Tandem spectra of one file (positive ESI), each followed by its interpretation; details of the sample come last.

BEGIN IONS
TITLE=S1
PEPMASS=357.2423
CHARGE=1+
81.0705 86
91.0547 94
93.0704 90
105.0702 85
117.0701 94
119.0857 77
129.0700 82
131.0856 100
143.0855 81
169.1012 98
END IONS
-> No annotation. Observed at 10.1 min.

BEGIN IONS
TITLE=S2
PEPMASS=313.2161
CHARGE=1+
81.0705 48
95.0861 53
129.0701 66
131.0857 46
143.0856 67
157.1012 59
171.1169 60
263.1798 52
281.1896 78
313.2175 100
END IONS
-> Ion formula C21H29O2+; adduct and structure open. Confidence 1.00. Observed at 10.1 min.
Assigned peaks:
- m/z 81.0705 C6H9+
- m/z 95.0861 C7H11+
- m/z 129.0701 C10H9+
- m/z 131.0857 C10H11+
- m/z 143.0856 C11H11+
- m/z 157.1012 C12H13+
- m/z 171.1169 C13H15+
- m/z 263.1798 C20H23+ (loss of CH6O2)
- m/z 281.1896 C20H25O+ (loss of CH4O)
- m/z 313.2175 C21H29O2+ precursor

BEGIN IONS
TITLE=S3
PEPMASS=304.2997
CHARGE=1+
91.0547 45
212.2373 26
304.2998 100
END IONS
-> Benzododecinium, CCCCCCCCCCCC[N+](C)(C)Cc1ccccc1 or a close isomer (C21H38N, [M]+). Confidence 0.97. Observed at 10.1 min.
Possible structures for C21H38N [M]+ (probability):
- Benzododecinium, CCCCCCCCCCCC[N+](C)(C)Cc1ccccc1: 97%
- not listed: 3%
Assigned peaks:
- m/z 91.0547 C7H7+
- m/z 212.2373 C14H30N+ (loss of C7H8)
- m/z 304.2998 C21H38N+ precursor

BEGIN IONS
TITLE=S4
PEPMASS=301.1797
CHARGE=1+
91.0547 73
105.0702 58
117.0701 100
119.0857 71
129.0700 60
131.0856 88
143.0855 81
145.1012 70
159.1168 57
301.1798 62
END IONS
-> Ion formula C19H25O3+; adduct and structure open. Confidence 0.99. Observed at 10.1 min.
Assigned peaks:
- m/z 91.0547 C7H7+
- m/z 105.0702 C8H9+
- m/z 117.0701 C9H9+
- m/z 119.0857 C9H11+
- m/z 129.0700 C10H9+
- m/z 131.0856 C10H11+
- m/z 143.0855 C11H11+
- m/z 145.1012 C11H13+
- m/z 159.1168 C12H15+
- m/z 301.1798 C19H25O3+ precursor

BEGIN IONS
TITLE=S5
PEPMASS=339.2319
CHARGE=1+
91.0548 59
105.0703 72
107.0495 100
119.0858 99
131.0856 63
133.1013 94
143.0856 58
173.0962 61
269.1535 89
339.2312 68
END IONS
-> Ion formula C23H31O2+; adduct and structure open. Confidence 0.99. Observed at 10.2 min.
Assigned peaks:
- m/z 91.0548 C7H7+
- m/z 105.0703 C8H9+
- m/z 107.0495 C7H7O+
- m/z 119.0858 C9H11+
- m/z 131.0856 C10H11+
- m/z 133.1013 C10H13+
- m/z 143.0856 C11H11+
- m/z 173.0962 C12H13O+
- m/z 269.1535 C18H21O2+ (loss of C5H10)
- m/z 339.2312 C23H31O2+ precursor

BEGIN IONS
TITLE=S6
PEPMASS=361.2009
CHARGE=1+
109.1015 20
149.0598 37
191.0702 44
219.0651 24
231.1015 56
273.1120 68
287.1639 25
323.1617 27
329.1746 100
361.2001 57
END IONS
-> Ion formula C21H29O5+; adduct and structure open. Confidence 1.00. Observed at 10.2 min.
Assigned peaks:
- m/z 109.1015 C8H13+
- m/z 149.0598 C9H9O2+
- m/z 191.0702 C11H11O3+
- m/z 219.0651 C12H11O4+
- m/z 231.1015 C14H15O3+
- m/z 273.1120 C16H17O4+ (loss of C5H12O)
- m/z 287.1639 C18H23O3+ (loss of C3H6O2)
- m/z 329.1746 C20H25O4+ (loss of CH4O)
- m/z 361.2001 C21H29O5+ precursor

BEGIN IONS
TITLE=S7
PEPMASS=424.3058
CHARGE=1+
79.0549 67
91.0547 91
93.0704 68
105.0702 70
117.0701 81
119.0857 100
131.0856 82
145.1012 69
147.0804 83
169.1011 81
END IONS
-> Ion C24H42NO5+, likely [M+NH4]+ of C24H38O5; structure open. Confidence 0.95. Observed at 10.2 min.
Assigned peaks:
- m/z 79.0549 C6H7+
- m/z 91.0547 C7H7+
- m/z 93.0704 C7H9+
- m/z 105.0702 C8H9+
- m/z 117.0701 C9H9+
- m/z 119.0857 C9H11+
- m/z 131.0856 C10H11+
- m/z 145.1012 C11H13+
- m/z 147.0804 C10H11O+
- m/z 169.1011 C13H13+

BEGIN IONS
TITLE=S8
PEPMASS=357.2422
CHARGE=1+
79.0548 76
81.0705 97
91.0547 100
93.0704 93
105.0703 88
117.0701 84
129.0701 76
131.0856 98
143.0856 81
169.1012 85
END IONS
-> Ion formula C23H33O3+; adduct and structure open. Confidence 1.00. Observed at 10.2 min.
Assigned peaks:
- m/z 79.0548 C6H7+
- m/z 81.0705 C6H9+
- m/z 91.0547 C7H7+
- m/z 93.0704 C7H9+
- m/z 105.0703 C8H9+
- m/z 117.0701 C9H9+
- m/z 129.0701 C10H9+
- m/z 131.0856 C10H11+
- m/z 143.0856 C11H11+
- m/z 169.1012 C13H13+

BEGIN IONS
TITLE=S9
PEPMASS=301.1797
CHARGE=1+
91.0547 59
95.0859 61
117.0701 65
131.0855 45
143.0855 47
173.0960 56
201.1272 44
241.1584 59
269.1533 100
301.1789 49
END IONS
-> Ion formula C19H25O3+; adduct and structure open. Confidence 1.00. Observed at 10.2 min.
Assigned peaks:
- m/z 91.0547 C7H7+
- m/z 95.0859 C7H11+
- m/z 117.0701 C9H9+
- m/z 131.0855 C10H11+
- m/z 143.0855 C11H11+
- m/z 173.0960 C12H13O+
- m/z 201.1272 C14H17O+
- m/z 241.1584 C17H21O+ (loss of C2H4O2)
- m/z 269.1533 C18H21O2+ (loss of CH4O)
- m/z 301.1789 C19H25O3+ precursor

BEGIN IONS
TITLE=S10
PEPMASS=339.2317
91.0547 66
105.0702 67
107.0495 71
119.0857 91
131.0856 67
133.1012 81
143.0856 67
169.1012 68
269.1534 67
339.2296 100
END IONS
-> Unknown. Observed at 10.3 min.

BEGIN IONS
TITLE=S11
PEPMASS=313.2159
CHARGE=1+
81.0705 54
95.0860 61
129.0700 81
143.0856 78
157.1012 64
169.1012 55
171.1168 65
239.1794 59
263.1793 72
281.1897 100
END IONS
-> Ion formula C21H29O2+; adduct and structure open. Confidence 1.00. Observed at 10.3 min.
Assigned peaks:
- m/z 81.0705 C6H9+
- m/z 95.0860 C7H11+
- m/z 129.0700 C10H9+
- m/z 143.0856 C11H11+
- m/z 157.1012 C12H13+
- m/z 169.1012 C13H13+
- m/z 171.1168 C13H15+
- m/z 239.1794 C18H23+ (loss of C3H6O2)
- m/z 263.1793 C20H23+ (loss of CH6O2)
- m/z 281.1897 C20H25O+ (loss of CH4O)

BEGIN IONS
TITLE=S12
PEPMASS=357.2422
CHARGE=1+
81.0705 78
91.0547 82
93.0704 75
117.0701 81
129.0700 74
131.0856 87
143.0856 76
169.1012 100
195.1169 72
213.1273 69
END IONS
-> Ion formula C23H33O3+; adduct and structure open. Confidence 1.00. Observed at 10.3 min.
Assigned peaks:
- m/z 81.0705 C6H9+
- m/z 91.0547 C7H7+
- m/z 93.0704 C7H9+
- m/z 117.0701 C9H9+
- m/z 129.0700 C10H9+
- m/z 131.0856 C10H11+
- m/z 143.0856 C11H11+
- m/z 169.1012 C13H13+
- m/z 195.1169 C15H15+
- m/z 213.1273 C15H17O+

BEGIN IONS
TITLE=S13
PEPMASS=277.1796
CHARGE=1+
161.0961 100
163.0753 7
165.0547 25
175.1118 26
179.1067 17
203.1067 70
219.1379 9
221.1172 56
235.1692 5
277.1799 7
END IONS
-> Ion formula C17H25O3+; adduct and structure open. Confidence 1.00. Observed at 10.3 min.
Assigned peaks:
- m/z 161.0961 C11H13O+
- m/z 163.0753 C10H11O2+
- m/z 165.0547 C9H9O3+
- m/z 175.1118 C12H15O+
- m/z 179.1067 C11H15O2+ (loss of C6H10O)
- m/z 203.1067 C13H15O2+ (loss of C4H10O)
- m/z 219.1379 C14H19O2+ (loss of C3H6O)
- m/z 221.1172 C13H17O3+ (loss of C4H8)
- m/z 235.1692 C15H23O2+ (loss of C2H2O)
- m/z 277.1799 C17H25O3+ precursor

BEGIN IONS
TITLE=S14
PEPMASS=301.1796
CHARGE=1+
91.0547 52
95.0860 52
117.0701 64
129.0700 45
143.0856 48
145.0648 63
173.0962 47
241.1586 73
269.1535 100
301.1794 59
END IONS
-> Ion formula C19H25O3+; adduct and structure open. Confidence 1.00. Observed at 10.3 min.
Assigned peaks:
- m/z 91.0547 C7H7+
- m/z 95.0860 C7H11+
- m/z 117.0701 C9H9+
- m/z 129.0700 C10H9+
- m/z 143.0856 C11H11+
- m/z 145.0648 C10H9O+
- m/z 173.0962 C12H13O+
- m/z 241.1586 C17H21O+ (loss of C2H4O2)
- m/z 269.1535 C18H21O2+ (loss of CH4O)
- m/z 301.1794 C19H25O3+ precursor

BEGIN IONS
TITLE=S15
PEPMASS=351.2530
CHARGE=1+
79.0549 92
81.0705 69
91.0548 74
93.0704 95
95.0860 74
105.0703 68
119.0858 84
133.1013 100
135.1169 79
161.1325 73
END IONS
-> Ion C21H35O4+, likely [M+H]+ of C21H34O4; structure open. Confidence 0.94. Observed at 10.3 min.
Assigned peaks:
- m/z 79.0549 C6H7+
- m/z 81.0705 C6H9+
- m/z 91.0548 C7H7+
- m/z 93.0704 C7H9+
- m/z 95.0860 C7H11+
- m/z 105.0703 C8H9+
- m/z 119.0858 C9H11+
- m/z 133.1013 C10H13+
- m/z 135.1169 C10H15+
- m/z 161.1325 C12H17+

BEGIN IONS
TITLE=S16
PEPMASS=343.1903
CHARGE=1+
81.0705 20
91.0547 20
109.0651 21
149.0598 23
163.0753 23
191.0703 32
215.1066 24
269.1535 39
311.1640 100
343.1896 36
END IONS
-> Ion formula C21H27O4+; adduct and structure open. Confidence 1.00. Observed at 10.4 min.
Assigned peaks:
- m/z 81.0705 C6H9+
- m/z 91.0547 C7H7+
- m/z 109.0651 C7H9O+
- m/z 149.0598 C9H9O2+
- m/z 163.0753 C10H11O2+
- m/z 191.0703 C11H11O3+
- m/z 215.1066 C14H15O2+
- m/z 269.1535 C18H21O2+ (loss of C3H6O2)
- m/z 311.1640 C20H23O3+ (loss of CH4O)
- m/z 343.1896 C21H27O4+ precursor

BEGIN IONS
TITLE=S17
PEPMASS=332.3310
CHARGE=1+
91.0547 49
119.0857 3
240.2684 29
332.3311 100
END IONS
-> Benzyl-dimethyl-tetradecylammonium, CCCCCCCCCCCCCC[N+](C)(C)Cc1ccccc1 or a close isomer (C23H42N, [M]+). Confidence 0.98. Observed at 10.4 min.
Possible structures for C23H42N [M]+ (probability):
- Benzyl-dimethyl-tetradecylammonium, CCCCCCCCCCCCCC[N+](C)(C)Cc1ccccc1: 49%
- not listed: 51%
Assigned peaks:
- m/z 91.0547 C7H7+
- m/z 119.0857 C9H11+
- m/z 240.2684 C16H34N+ (loss of C7H8)
- m/z 332.3311 C23H42N+ precursor

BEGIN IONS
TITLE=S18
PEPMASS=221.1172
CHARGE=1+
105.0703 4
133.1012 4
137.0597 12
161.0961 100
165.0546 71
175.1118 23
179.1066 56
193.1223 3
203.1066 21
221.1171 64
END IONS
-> Ion formula C13H17O3+; adduct and structure open. Confidence 1.00. Observed at 10.4 min.
Assigned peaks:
- m/z 133.1012 C10H13+ (loss of C3H4O3)
- m/z 137.0597 C8H9O2+ (loss of C5H8O)
- m/z 161.0961 C11H13O+ (loss of C2H4O2)
- m/z 165.0546 C9H9O3+ (loss of C4H8)
- m/z 175.1118 C12H15O+ (loss of CH2O2)
- m/z 179.1066 C11H15O2+ (loss of C2H2O)
- m/z 203.1066 C13H15O2+ (loss of H2O)
- m/z 221.1171 C13H17O3+ precursor

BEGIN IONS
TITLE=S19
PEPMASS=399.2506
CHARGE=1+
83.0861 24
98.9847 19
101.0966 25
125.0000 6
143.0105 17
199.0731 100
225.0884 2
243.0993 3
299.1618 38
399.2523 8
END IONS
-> [M+H]+, C18H39O7P, CCCCOCCOP(=O)(OCCOCCCC)OCCOCCCC, Tri(butoxyethyl)phosphate [level 2]. Observed at 10.4 min.
Assigned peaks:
- m/z 83.0861 C6H11+
- m/z 98.9847 H4O4P+
- m/z 101.0966 C6H13O+ from *CCOCCCC
- m/z 125.0000 C2H6O4P+
- m/z 143.0105 C2H8O5P+
- m/z 199.0731 C6H16O5P+
- m/z 225.0884 C8H18O5P+
- m/z 243.0993 C8H20O6P+
- m/z 299.1618 C12H28O6P+ from *OP(=O)(OCCOCCCC)OCCOCCCC
- m/z 399.2523 C18H40O7P+ precursor

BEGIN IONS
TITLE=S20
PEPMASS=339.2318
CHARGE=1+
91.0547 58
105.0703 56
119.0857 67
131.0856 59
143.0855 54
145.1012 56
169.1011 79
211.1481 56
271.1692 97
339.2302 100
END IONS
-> Ion formula C23H31O2+; adduct and structure open. Confidence 1.00. Observed at 10.4 min.
Assigned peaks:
- m/z 91.0547 C7H7+
- m/z 105.0703 C8H9+
- m/z 119.0857 C9H11+
- m/z 131.0856 C10H11+
- m/z 143.0855 C11H11+
- m/z 145.1012 C11H13+
- m/z 169.1011 C13H13+
- m/z 211.1481 C16H19+
- m/z 271.1692 C18H23O2+ (loss of C5H8)
- m/z 339.2302 C23H31O2+ precursor

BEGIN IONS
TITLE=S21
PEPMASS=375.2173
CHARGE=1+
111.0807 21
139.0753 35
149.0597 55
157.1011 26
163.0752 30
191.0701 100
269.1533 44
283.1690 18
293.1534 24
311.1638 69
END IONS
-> Ion formula C22H31O5+; adduct and structure open. Confidence 0.99. Observed at 10.4 min.
Assigned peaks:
- m/z 111.0807 C7H11O+
- m/z 139.0753 C8H11O2+
- m/z 149.0597 C9H9O2+
- m/z 157.1011 C12H13+
- m/z 163.0752 C10H11O2+
- m/z 191.0701 C11H11O3+
- m/z 269.1533 C18H21O2+
- m/z 283.1690 C19H23O2+ (loss of C3H8O3)
- m/z 293.1534 C20H21O2+ (loss of C2H10O3)
- m/z 311.1638 C20H23O3+ (loss of C2H8O2)

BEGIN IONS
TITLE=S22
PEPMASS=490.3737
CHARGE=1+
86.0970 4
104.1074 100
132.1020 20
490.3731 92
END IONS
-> Ion formula C26H52NO7+; adduct and structure open. Confidence 0.99. Observed at 10.4 min.
Assigned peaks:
- m/z 104.1074 C5H14NO+
- m/z 132.1020 C6H14NO2+
- m/z 490.3731 C26H52NO7+ precursor

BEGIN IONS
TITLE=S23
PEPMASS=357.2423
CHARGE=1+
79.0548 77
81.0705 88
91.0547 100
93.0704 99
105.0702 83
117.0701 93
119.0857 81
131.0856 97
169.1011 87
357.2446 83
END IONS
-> Ion formula C23H33O3+; adduct and structure open. Confidence 1.00. Observed at 10.4 min.
Assigned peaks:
- m/z 79.0548 C6H7+
- m/z 81.0705 C6H9+
- m/z 91.0547 C7H7+
- m/z 93.0704 C7H9+
- m/z 105.0702 C8H9+
- m/z 117.0701 C9H9+
- m/z 119.0857 C9H11+
- m/z 131.0856 C10H11+
- m/z 169.1011 C13H13+
- m/z 357.2446 C23H33O3+ precursor

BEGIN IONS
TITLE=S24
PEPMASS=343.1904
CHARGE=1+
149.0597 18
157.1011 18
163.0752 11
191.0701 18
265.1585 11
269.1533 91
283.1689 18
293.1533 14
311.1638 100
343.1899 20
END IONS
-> Ion formula C21H27O4+; adduct and structure open. Confidence 1.00. Observed at 10.5 min.
Assigned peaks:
- m/z 149.0597 C9H9O2+
- m/z 157.1011 C12H13+
- m/z 163.0752 C10H11O2+
- m/z 191.0701 C11H11O3+
- m/z 265.1585 C19H21O+ (loss of C2H6O3)
- m/z 269.1533 C18H21O2+ (loss of C3H6O2)
- m/z 283.1689 C19H23O2+ (loss of C2H4O2)
- m/z 293.1533 C20H21O2+ (loss of CH6O2)
- m/z 311.1638 C20H23O3+ (loss of CH4O)
- m/z 343.1899 C21H27O4+ precursor

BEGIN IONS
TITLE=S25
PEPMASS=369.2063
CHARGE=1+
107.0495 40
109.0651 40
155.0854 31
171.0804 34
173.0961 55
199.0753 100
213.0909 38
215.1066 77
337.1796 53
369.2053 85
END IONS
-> Ion formula C23H29O4+; adduct and structure open. Confidence 0.93. Observed at 10.5 min.
Assigned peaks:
- m/z 107.0495 C7H7O+
- m/z 109.0651 C7H9O+
- m/z 155.0854 C12H11+
- m/z 171.0804 C12H11O+
- m/z 173.0961 C12H13O+
- m/z 199.0753 C13H11O2+
- m/z 213.0909 C14H13O2+
- m/z 215.1066 C14H15O2+
- m/z 337.1796 C22H25O3+ (loss of CH4O)
- m/z 369.2053 C23H29O4+ precursor

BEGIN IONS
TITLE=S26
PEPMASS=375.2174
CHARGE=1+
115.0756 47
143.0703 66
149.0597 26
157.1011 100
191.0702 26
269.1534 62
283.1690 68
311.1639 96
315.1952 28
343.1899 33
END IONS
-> Ion formula C22H31O5+; adduct and structure open. Confidence 0.99. Observed at 10.5 min.
Assigned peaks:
- m/z 115.0756 C6H11O2+
- m/z 143.0703 C7H11O3+
- m/z 149.0597 C9H9O2+
- m/z 157.1011 C12H13+
- m/z 191.0702 C11H11O3+
- m/z 269.1534 C18H21O2+
- m/z 283.1690 C19H23O2+ (loss of C3H8O3)
- m/z 311.1639 C20H23O3+ (loss of C2H8O2)
- m/z 315.1952 C20H27O3+ (loss of C2H4O2)
- m/z 343.1899 C21H27O4+ (loss of CH4O)

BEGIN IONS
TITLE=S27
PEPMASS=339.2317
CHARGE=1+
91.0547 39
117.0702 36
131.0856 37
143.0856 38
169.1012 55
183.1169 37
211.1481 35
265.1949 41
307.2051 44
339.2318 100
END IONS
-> Ion formula C23H31O2+; adduct and structure open. Confidence 1.00. Observed at 10.5 min.
Assigned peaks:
- m/z 91.0547 C7H7+
- m/z 117.0702 C9H9+
- m/z 131.0856 C10H11+
- m/z 143.0856 C11H11+
- m/z 169.1012 C13H13+
- m/z 183.1169 C14H15+
- m/z 211.1481 C16H19+
- m/z 265.1949 C20H25+ (loss of C3H6O2)
- m/z 307.2051 C22H27O+ (loss of CH4O)
- m/z 339.2318 C23H31O2+ precursor

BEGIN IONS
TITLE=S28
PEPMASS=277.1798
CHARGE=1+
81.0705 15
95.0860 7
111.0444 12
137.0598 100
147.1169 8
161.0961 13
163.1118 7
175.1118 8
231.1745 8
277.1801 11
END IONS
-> Ion formula C17H25O3+; adduct and structure open. Confidence 1.00. Observed at 10.5 min.
Assigned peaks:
- m/z 81.0705 C6H9+
- m/z 95.0860 C7H11+
- m/z 111.0444 C6H7O2+
- m/z 137.0598 C8H9O2+
- m/z 147.1169 C11H15+
- m/z 161.0961 C11H13O+
- m/z 163.1118 C11H15O+
- m/z 175.1118 C12H15O+
- m/z 231.1745 C16H23O+ (loss of CH2O2)
- m/z 277.1801 C17H25O3+ precursor

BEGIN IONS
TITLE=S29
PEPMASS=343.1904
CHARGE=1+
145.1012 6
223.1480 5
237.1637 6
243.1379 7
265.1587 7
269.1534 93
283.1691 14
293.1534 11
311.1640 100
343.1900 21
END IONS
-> Ion formula C21H27O4+; adduct and structure open. Confidence 1.00. Observed at 10.6 min.
Assigned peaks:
- m/z 145.1012 C11H13+
- m/z 223.1480 C17H19+
- m/z 237.1637 C18H21+
- m/z 243.1379 C16H19O2+
- m/z 265.1587 C19H21O+ (loss of C2H6O3)
- m/z 269.1534 C18H21O2+ (loss of C3H6O2)
- m/z 283.1691 C19H23O2+ (loss of C2H4O2)
- m/z 293.1534 C20H21O2+ (loss of CH6O2)
- m/z 311.1640 C20H23O3+ (loss of CH4O)
- m/z 343.1900 C21H27O4+ precursor

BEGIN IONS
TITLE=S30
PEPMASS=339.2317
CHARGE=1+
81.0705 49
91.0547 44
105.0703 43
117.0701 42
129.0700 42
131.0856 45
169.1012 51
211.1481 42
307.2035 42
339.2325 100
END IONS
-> Ion formula C23H31O2+; adduct and structure open. Confidence 1.00. Observed at 10.6 min.
Assigned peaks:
- m/z 81.0705 C6H9+
- m/z 91.0547 C7H7+
- m/z 105.0703 C8H9+
- m/z 117.0701 C9H9+
- m/z 129.0700 C10H9+
- m/z 131.0856 C10H11+
- m/z 169.1012 C13H13+
- m/z 211.1481 C16H19+
- m/z 339.2325 C23H31O2+ precursor

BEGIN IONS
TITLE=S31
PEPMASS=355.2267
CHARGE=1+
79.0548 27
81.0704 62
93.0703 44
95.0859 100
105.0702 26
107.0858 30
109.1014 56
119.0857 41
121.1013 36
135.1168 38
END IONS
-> Ion formula C23H31O3+; adduct and structure open. Confidence 0.99. Observed at 10.6 min.
Assigned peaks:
- m/z 79.0548 C6H7+
- m/z 81.0704 C6H9+
- m/z 93.0703 C7H9+
- m/z 95.0859 C7H11+
- m/z 105.0702 C8H9+
- m/z 107.0858 C8H11+
- m/z 109.1014 C8H13+
- m/z 119.0857 C9H11+
- m/z 121.1013 C9H13+
- m/z 135.1168 C10H15+

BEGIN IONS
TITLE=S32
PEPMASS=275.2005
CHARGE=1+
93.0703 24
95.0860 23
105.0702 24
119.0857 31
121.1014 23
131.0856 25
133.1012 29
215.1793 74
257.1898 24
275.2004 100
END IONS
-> Ion formula C18H27O2+; adduct and structure open. Confidence 1.00. Observed at 10.6 min.
Assigned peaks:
- m/z 93.0703 C7H9+
- m/z 95.0860 C7H11+
- m/z 105.0702 C8H9+
- m/z 119.0857 C9H11+
- m/z 121.1014 C9H13+
- m/z 131.0856 C10H11+
- m/z 133.1012 C10H13+
- m/z 215.1793 C16H23+ (loss of C2H4O2)
- m/z 257.1898 C18H25O+ (loss of H2O)
- m/z 275.2004 C18H27O2+ precursor

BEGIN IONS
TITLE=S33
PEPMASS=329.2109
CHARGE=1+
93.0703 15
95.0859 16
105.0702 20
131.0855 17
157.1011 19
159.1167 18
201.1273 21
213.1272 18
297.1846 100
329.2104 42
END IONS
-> Ion formula C21H29O3+; adduct and structure open. Confidence 1.00. Observed at 10.7 min.
Assigned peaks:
- m/z 93.0703 C7H9+
- m/z 95.0859 C7H11+
- m/z 105.0702 C8H9+
- m/z 131.0855 C10H11+
- m/z 157.1011 C12H13+
- m/z 159.1167 C12H15+
- m/z 201.1273 C14H17O+
- m/z 213.1272 C15H17O+
- m/z 297.1846 C20H25O2+ (loss of CH4O)
- m/z 329.2104 C21H29O3+ precursor

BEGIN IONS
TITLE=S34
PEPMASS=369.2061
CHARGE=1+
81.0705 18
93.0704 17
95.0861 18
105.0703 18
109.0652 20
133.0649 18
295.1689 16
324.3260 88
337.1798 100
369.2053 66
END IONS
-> Ion formula C23H29O4+; adduct and structure open. Confidence 0.93. Observed at 10.7 min.
Assigned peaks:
- m/z 81.0705 C6H9+
- m/z 93.0704 C7H9+
- m/z 95.0861 C7H11+
- m/z 105.0703 C8H9+
- m/z 109.0652 C7H9O+
- m/z 133.0649 C9H9O+
- m/z 295.1689 C20H23O2+ (loss of C3H6O2)
- m/z 337.1798 C22H25O3+ (loss of CH4O)
- m/z 369.2053 C23H29O4+ precursor

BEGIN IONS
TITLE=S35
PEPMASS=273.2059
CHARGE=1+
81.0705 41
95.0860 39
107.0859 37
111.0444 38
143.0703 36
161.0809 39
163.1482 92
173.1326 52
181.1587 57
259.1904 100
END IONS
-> Ion C15H29O4+, likely [M+H]+ of C15H28O4; structure open. Confidence 0.97. Observed at 10.7 min.
Assigned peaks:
- m/z 81.0705 C6H9+
- m/z 95.0860 C7H11+
- m/z 107.0859 C8H11+
- m/z 111.0444 C6H7O2+
- m/z 143.0703 C7H11O3+
- m/z 161.0809 C7H13O4+
- m/z 163.1482 C12H19+
- m/z 173.1326 C13H17+
- m/z 181.1587 C12H21O+ (loss of C3H8O3)
- m/z 259.1904 C14H27O4+ (loss of CH2)

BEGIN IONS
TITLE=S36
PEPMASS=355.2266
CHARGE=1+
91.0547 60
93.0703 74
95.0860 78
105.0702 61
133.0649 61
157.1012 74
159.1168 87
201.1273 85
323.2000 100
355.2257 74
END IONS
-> Ion formula C23H31O3+; adduct and structure open. Confidence 1.00. Observed at 10.7 min.
Assigned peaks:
- m/z 91.0547 C7H7+
- m/z 93.0703 C7H9+
- m/z 95.0860 C7H11+
- m/z 105.0702 C8H9+
- m/z 133.0649 C9H9O+
- m/z 157.1012 C12H13+
- m/z 159.1168 C12H15+
- m/z 201.1273 C14H17O+
- m/z 323.2000 C22H27O2+ (loss of CH4O)
- m/z 355.2257 C23H31O3+ precursor

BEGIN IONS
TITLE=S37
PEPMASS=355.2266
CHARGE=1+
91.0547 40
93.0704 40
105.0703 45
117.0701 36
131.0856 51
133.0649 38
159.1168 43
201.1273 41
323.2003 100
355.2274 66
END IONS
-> Ion formula C23H31O3+; adduct and structure open. Confidence 1.00. Observed at 10.8 min.
Assigned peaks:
- m/z 91.0547 C7H7+
- m/z 93.0704 C7H9+
- m/z 105.0703 C8H9+
- m/z 117.0701 C9H9+
- m/z 131.0856 C10H11+
- m/z 133.0649 C9H9O+
- m/z 159.1168 C12H15+
- m/z 201.1273 C14H17O+
- m/z 323.2003 C22H27O2+ (loss of CH4O)
- m/z 355.2274 C23H31O3+ precursor

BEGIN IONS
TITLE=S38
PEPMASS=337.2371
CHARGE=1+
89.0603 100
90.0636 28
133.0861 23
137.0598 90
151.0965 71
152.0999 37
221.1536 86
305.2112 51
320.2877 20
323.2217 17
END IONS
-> Ion C20H33O4+, likely [M+H]+ of C20H32O4; structure open. Confidence 0.96. Observed at 10.8 min.
Assigned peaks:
- m/z 137.0598 C8H9O2+
- m/z 151.0965 C6H15O4+
- m/z 221.1536 C14H21O2+
- m/z 305.2112 C19H29O3+ (loss of CH4O)
- m/z 323.2217 C19H31O4+ (loss of CH2)

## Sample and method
Species named by the depositors: Lingulodinium
Instrument: Q Exactive
Setting: coastal pier, red tide bloom
Method: positive mode
Material: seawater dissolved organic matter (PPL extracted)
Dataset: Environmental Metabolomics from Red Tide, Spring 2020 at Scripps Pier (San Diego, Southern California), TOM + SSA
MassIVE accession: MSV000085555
